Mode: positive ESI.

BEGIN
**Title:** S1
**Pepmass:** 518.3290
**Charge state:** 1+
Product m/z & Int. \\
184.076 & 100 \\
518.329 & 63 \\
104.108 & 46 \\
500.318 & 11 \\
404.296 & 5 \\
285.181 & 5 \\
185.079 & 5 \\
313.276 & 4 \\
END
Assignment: Fragments are those of a lysophosphatidylcholine. Mass fits LPC 18:3, C26H48NO7P, as [M+H]+. tR 906 s.
Peak assignments: 104.108 = C5H14NO+; 313.276 = C19H37O3+; 404.296 = C21H43NO4P+; 500.318 = C26H47NO6P+ (loss of H2O); 518.329 = C26H49NO7P+ (precursor)

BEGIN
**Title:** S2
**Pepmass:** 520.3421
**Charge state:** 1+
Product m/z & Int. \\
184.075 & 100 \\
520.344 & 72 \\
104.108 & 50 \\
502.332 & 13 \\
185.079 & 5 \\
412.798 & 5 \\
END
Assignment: Fragments are those of a lysophosphatidylcholine. Mass fits LPC 18:2, C26H50NO7P, as [M+H]+. The chain is known only by its carbons and double bonds. tR 981 s.
Peak assignments: 104.108 = C5H14NO+; 184.075 = C5H15NO4P+; 502.332 = C26H49NO6P+ (loss of H2O); 520.344 = C26H51NO7P+ (precursor)

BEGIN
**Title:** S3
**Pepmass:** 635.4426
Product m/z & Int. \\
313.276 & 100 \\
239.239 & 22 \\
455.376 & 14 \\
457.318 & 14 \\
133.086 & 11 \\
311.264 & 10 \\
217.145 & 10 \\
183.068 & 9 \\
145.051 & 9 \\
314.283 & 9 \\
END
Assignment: Unknown. tR 984 s.

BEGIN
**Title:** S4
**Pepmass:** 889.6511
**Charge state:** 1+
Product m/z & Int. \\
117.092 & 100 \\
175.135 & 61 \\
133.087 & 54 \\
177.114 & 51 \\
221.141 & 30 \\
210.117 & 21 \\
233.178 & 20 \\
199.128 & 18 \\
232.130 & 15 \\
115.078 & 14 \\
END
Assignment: Ion C45H93O16+, likely [M+H]+ of C45H92O16; structure open. tR 1061 s.
Candidates for C45H92O16 [M+H]+, with the chance of each: CC(O)COC(C)COC(C)COC(C)COC(C)COC(C)COC(C)COC(C)COC(C)COC(C)COC(C)COC(C)COC(C)COC(C)COC(C)CO: 36%; other: 64%
Peak assignments: 115.078 = C6H11O2+; 117.092 = C6H13O2+

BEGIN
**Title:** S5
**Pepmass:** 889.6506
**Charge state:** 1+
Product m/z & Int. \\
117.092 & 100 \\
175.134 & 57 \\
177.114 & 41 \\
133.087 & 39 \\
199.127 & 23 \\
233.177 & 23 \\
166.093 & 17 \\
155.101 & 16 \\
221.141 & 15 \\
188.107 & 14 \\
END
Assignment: Ion C45H93O16+, likely [M+H]+ of C45H92O16; structure open. tR 1099 s.
Candidates for C45H92O16 [M+H]+, with the chance of each: CC(O)COC(C)COC(C)COC(C)COC(C)COC(C)COC(C)COC(C)COC(C)COC(C)COC(C)COC(C)COC(C)COC(C)COC(C)CO: 36%; other: 64%
Peak assignments: 117.092 = C6H13O2+

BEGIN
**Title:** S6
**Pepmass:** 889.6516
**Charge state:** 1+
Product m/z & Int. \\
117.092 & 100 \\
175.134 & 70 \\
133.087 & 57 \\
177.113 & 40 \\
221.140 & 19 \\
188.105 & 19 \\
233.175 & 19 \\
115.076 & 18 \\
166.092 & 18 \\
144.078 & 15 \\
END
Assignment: Ion C45H93O16+, likely [M+H]+ of C45H92O16; structure open. Class: Organooxygen compounds. tR 1104 s.
Candidates for C45H92O16 [M+H]+, with the chance of each: CC(O)COC(C)COC(C)COC(C)COC(C)COC(C)COC(C)COC(C)COC(C)COC(C)COC(C)COC(C)COC(C)COC(C)COC(C)CO: 36%; other: 64%
Peak assignments: 115.076 = C6H11O2+; 117.092 = C6H13O2+

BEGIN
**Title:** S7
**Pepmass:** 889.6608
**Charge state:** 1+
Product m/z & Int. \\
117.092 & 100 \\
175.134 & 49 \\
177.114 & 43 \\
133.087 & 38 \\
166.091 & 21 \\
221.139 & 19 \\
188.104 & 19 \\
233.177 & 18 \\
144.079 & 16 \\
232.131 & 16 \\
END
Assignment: Ion C45H93O16+, likely [M+H]+ of C45H92O16; structure open. Class: Organooxygen compounds. tR 1156 s.
Candidates for C45H92O16 [M+H]+, with the chance of each: CC(O)COC(C)COC(C)COC(C)COC(C)COC(C)COC(C)COC(C)COC(C)COC(C)COC(C)COC(C)COC(C)COC(C)COC(C)CO: 36%; other: 64%
Peak assignments: 117.092 = C6H13O2+

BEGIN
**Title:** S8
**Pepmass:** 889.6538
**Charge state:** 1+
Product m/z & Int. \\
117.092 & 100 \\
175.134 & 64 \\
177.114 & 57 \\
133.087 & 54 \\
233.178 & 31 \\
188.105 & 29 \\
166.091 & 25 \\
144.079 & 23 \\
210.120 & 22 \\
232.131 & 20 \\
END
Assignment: Ion C45H93O16+, likely [M+H]+ of C45H92O16; structure open. tR 1161 s.
Candidates for C45H92O16 [M+H]+, with the chance of each: CC(O)COC(C)COC(C)COC(C)COC(C)COC(C)COC(C)COC(C)COC(C)COC(C)COC(C)COC(C)COC(C)COC(C)COC(C)CO: 36%; other: 64%
Peak assignments: 117.092 = C6H13O2+

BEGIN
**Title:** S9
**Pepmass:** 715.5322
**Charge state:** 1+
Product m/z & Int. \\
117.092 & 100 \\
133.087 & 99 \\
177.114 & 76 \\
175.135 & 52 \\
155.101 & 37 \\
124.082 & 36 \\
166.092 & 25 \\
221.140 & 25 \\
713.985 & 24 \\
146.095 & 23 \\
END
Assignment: Ion C36H75O13+, likely [M+H]+ of C36H74O13; structure open. tR 1179 s.
Peak assignments: 117.092 = C6H13O2+

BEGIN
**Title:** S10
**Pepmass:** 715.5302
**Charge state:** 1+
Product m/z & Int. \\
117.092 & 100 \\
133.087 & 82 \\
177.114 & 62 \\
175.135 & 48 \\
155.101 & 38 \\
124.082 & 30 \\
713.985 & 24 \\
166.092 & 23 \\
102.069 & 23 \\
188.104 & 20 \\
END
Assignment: Ion C36H75O13+, likely [M+H]+ of C36H74O13; structure open. tR 1183 s.
Peak assignments: 117.092 = C6H13O2+

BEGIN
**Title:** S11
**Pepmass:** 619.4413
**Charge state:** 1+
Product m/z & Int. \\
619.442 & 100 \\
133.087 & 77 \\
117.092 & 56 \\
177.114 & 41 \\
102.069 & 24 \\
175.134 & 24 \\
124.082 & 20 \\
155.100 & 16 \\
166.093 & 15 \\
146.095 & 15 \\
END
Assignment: Ion C31H64NaO10+, likely [M+Na]+ of C31H64O10; structure open. tR 1319 s.
Peak assignments: 117.092 = C6H13O2+; 619.442 = C31H64NaO10+ (precursor)

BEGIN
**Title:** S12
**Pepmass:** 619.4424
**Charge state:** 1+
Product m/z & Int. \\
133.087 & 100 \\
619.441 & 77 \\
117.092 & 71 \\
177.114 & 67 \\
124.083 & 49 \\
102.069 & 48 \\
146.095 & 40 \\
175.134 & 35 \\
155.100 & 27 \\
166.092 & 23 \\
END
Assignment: Ion C31H64NaO10+, likely [M+Na]+ of C31H64O10; structure open. tR 1333 s.
Peak assignments: 117.092 = C6H13O2+; 619.441 = C31H64NaO10+ (precursor)

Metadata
Source: Nostoc calcicola
Instrument: impact
Fraction: BB1
Data set: Fractionation of strain 142 and 5
Repository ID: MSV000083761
